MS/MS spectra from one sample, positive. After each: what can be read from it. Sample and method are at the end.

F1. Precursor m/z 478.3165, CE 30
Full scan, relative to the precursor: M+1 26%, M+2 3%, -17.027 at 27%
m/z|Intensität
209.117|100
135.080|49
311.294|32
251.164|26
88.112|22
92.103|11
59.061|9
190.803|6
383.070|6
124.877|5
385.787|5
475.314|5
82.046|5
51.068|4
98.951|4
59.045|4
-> The ion is C27H44NO6+. It comes off at 143 s.
Peaks: 135.080 = C9H11O+; 209.117 = C12H17O3+

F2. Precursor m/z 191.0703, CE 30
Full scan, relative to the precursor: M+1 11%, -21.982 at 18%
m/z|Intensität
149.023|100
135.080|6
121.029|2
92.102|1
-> The ion is C11H11O3+. It comes off at 145 s.
Peaks: 135.080 = C9H11O+; 149.023 = C8H5O3+
Chance of each structure for C11H12O4 [M+H-H2O]+: 2-propoxycarbonylbenzoic acid, CCCOC(=O)c1ccccc1C(=O)O (0.24); not listed (0.76)

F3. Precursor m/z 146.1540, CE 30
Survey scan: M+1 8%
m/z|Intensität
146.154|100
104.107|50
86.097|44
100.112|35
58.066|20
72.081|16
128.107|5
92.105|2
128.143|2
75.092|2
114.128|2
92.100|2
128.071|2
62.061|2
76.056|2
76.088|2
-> Likely formula C8H19NO ([M+H]+, ion C8H20NO+). Class: Organonitrogen compounds. It comes off at 145 s.
Peaks: 58.066 = C3H8N+; 72.081 = C4H10N+; 86.097 = C5H12N+; 100.112 = C6H14N+; 104.107 = C5H14NO+; 114.128 = C7H16N+; 128.143 = C8H18N+; 146.154 = precursor
Chance of each structure for C8H19NO [M+H]+: N-ethyl-N-propylpropan-1-amine oxide, CCC[N+]([O-])(CC)CCC (0.31); CCCC[N+](C)([O-])CCC (in silico) (0.06); not listed (0.63)

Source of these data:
Species: Homo sapiens
MS platform: Thermo Q Exactive Orbitrap
Method: lipidomics, positive mode
Extract: MeOH:MeCN:H2O (5:3:2)
Material: cultured CD34+-derived reticulocytes
Project: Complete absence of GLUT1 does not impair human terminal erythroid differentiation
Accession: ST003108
